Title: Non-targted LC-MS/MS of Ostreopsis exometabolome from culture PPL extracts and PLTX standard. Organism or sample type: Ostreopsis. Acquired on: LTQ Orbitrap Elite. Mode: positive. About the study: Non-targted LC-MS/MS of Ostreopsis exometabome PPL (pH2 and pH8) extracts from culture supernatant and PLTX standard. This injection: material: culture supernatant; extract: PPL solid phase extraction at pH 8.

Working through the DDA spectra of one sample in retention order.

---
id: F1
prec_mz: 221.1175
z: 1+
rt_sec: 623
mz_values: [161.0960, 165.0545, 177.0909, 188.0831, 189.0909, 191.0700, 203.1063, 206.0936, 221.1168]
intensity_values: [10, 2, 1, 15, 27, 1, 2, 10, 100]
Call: Ion formula C13H17O3+; adduct and structure open.
Annotated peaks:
- 221.1168 = C13H17O3+ precursor
- 206.0936 = C12H14O3+•
- 203.1063 = C13H15O2+
- 191.0700 = C11H11O3+
- 189.0909 = C12H13O2+
- 188.0831 = C12H12O2+•
- 177.0909 = C11H13O2+
- 165.0545 = C9H9O3+
- 161.0960 = C11H13O+

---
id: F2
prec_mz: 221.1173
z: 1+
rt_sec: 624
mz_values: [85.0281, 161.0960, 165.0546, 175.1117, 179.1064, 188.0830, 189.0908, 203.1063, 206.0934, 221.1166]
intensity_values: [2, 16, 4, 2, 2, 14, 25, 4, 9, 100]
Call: Ion formula C13H17O3+; adduct and structure open.
Annotated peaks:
- 221.1166 = C13H17O3+ precursor
- 206.0934 = C12H14O3+•
- 203.1063 = C13H15O2+
- 189.0908 = C12H13O2+
- 188.0830 = C12H12O2+•
- 179.1064 = C11H15O2+
- 175.1117 = C12H15O+
- 165.0546 = C9H9O3+
- 161.0960 = C11H13O+
- 85.0281 = C4H5O2+

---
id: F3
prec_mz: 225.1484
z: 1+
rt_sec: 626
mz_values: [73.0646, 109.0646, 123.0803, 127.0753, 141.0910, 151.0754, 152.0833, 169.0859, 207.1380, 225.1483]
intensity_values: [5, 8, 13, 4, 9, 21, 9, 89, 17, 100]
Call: Ion formula C13H21O3+; adduct and structure open.
Annotated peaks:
- 225.1483 = C13H21O3+ precursor
- 207.1380 = C13H19O2+
- 169.0859 = C9H13O3+
- 152.0833 = C9H12O2+•
- 151.0754 = C9H11O2+
- 141.0910 = C8H13O2+
- 127.0753 = C7H11O2+
- 123.0803 = C8H11O+
- 109.0646 = C7H9O+
- 73.0646 = C4H9O+

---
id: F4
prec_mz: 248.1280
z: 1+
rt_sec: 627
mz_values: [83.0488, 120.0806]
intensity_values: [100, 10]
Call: C14H18NO3+; most likely C14H17NO3 as [M+H]+. No structure assigned.
Annotated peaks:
- 120.0806 = C8H10N+
- 83.0488 = C5H7O+
Chance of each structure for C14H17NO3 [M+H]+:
- 0.35 2-(3-methylbut-2-enoylamino)-3-phenylpropanoic acid, CC(C)=CC(=O)NC(Cc1ccccc1)C(=O)O
- 0.07 CC=C(C)C(=O)NC(Cc1ccccc1)C(=O)O (in silico)
- 0.58 not listed

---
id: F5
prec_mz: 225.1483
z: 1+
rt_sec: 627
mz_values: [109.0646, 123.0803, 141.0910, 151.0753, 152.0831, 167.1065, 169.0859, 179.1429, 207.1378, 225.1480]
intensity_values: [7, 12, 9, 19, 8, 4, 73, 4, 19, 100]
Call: Ion formula C13H21O3+; adduct and structure open.
Annotated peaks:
- 225.1480 = C13H21O3+ precursor
- 207.1378 = C13H19O2+
- 179.1429 = C12H19O+
- 169.0859 = C9H13O3+
- 167.1065 = C10H15O2+
- 152.0831 = C9H12O2+•
- 151.0753 = C9H11O2+
- 141.0910 = C8H13O2+
- 123.0803 = C8H11O+
- 109.0646 = C7H9O+

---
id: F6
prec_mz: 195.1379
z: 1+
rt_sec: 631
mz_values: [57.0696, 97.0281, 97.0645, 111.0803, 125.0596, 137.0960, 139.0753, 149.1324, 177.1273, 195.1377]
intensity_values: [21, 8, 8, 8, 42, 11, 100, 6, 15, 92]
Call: C12H19O2+; most likely C12H18O2 as [M+H]+. No structure assigned.
Annotated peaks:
- 195.1377 = C12H19O2+ precursor
- 177.1273 = C12H17O+
- 149.1324 = C11H17+
- 139.0753 = C8H11O2+
- 137.0960 = C9H13O+
- 125.0596 = C7H9O2+
- 111.0803 = C7H11O+
- 97.0645 = C6H9O+
- 97.0281 = C5H5O2+
- 57.0696 = C4H9+

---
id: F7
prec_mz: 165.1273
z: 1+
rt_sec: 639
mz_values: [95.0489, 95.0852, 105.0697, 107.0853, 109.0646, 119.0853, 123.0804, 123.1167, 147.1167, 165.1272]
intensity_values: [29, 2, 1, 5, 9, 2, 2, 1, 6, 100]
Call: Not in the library, but it fragments like Cashmeran (CC1C(C)(C)C2=C(C(=O)CCC2)C1(C)C) offset by -42.0470 = -C3H6. 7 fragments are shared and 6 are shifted. So [M+H]+ of C11H16O. Treat the relationship as a lead only.
Annotated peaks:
- 165.1272 = C11H17O+ precursor
- 147.1167 = C11H15+
- 123.0804 = C8H11O+
- 119.0853 = C9H11+
- 109.0646 = C7H9O+
- 107.0853 = C8H11+
- 105.0697 = C8H9+
- 95.0852 = C7H11+
- 95.0489 = C6H7O+

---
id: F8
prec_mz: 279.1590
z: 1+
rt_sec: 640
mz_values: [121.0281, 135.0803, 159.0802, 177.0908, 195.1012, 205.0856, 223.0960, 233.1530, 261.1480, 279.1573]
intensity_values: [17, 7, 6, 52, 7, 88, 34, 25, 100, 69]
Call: C16H23O4+; most likely C16H22O4 as [M+H]+. No structure assigned.
Annotated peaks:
- 279.1573 = C16H23O4+ precursor
- 261.1480 = C16H21O3+
- 233.1530 = C15H21O2+
- 223.0960 = C12H15O4+
- 205.0856 = C12H13O3+
- 195.1012 = C11H15O3+
- 177.0908 = C11H13O2+
- 159.0802 = C11H11O+
- 135.0803 = C9H11O+
- 121.0281 = C7H5O2+
Chance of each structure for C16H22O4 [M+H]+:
- 0.06 Pestaloficiol F, CC(C)=CCC12OC1C(O)CC1=C2OC(C)(C)CC1=O
- 0.04 Pestaloficiol A, CC1(C)CC(=O)C2=C(O1)C13CC1C(C)(C)OC3C(O)C2
- 0.03 Pestaloficiol H, CC(C)=CC=C1C2=C(CC(O)C1O)C(=O)CC(C)(C)O2
- 0.87 not listed

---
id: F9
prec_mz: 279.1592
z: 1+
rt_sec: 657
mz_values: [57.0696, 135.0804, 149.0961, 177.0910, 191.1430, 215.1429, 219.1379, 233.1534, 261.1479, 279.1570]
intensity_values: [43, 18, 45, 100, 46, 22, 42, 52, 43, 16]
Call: Level 3: related to the [M+H]+ ion of Terrecyclic Acid, C=C1C(=O)CC2C3CCC(C(=O)O)C12CC3(C)C, with +CH2O (+30.0106 Da). (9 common, 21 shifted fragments) So [M+H]+ of C16H22O4. Treat the relationship as a lead only.
Annotated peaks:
- 279.1570 = C16H23O4+ precursor
- 261.1479 = C16H21O3+
- 233.1534 = C15H21O2+
- 219.1379 = C14H19O2+
- 215.1429 = C15H19O+
- 191.1430 = C13H19O+
- 177.0910 = C11H13O2+
- 149.0961 = C10H13O+
- 135.0804 = C9H11O+

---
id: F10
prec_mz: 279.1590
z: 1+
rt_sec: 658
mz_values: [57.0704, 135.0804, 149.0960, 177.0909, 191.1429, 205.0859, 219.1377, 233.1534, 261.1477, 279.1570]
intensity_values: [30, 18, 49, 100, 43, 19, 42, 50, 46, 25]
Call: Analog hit: Terrecyclic Acid | C=C1C(=O)CC2C3CCC(C(=O)O)C12CC3(C)C | [M+H]+ | delta +30.0106 | +CH2O. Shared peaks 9, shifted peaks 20. Likely C16H22O4, observed as [M+H]+. Treat the relationship as a lead only.
Annotated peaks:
- 279.1570 = C16H23O4+ precursor
- 261.1477 = C16H21O3+
- 233.1534 = C15H21O2+
- 219.1377 = C14H19O2+
- 205.0859 = C12H13O3+
- 191.1429 = C13H19O+
- 177.0909 = C11H13O2+
- 149.0960 = C10H13O+
- 135.0804 = C9H11O+

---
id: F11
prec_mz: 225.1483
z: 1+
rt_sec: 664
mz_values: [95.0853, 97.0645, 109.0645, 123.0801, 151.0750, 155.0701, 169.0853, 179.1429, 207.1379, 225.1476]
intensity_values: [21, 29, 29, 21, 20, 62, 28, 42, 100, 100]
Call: C13H21O3+; most likely C13H20O3 as [M+H]+. No structure assigned.
Annotated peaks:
- 225.1476 = C13H21O3+ precursor
- 207.1379 = C13H19O2+
- 179.1429 = C12H19O+
- 169.0853 = C9H13O3+
- 155.0701 = C8H11O3+
- 151.0750 = C9H11O2+
- 123.0801 = C8H11O+
- 109.0645 = C7H9O+
- 97.0645 = C6H9O+
- 95.0853 = C7H11+

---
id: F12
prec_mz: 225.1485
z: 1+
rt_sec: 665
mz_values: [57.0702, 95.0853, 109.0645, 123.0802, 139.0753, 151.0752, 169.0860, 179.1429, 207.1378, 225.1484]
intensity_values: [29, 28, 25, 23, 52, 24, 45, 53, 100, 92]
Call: C13H21O3+; most likely C13H20O3 as [M+H]+. No structure assigned.
Annotated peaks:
- 225.1484 = C13H21O3+ precursor
- 207.1378 = C13H19O2+
- 179.1429 = C12H19O+
- 169.0860 = C9H13O3+
- 151.0752 = C9H11O2+
- 139.0753 = C8H11O2+
- 123.0802 = C8H11O+
- 109.0645 = C7H9O+
- 95.0853 = C7H11+
- 57.0702 = C4H9+
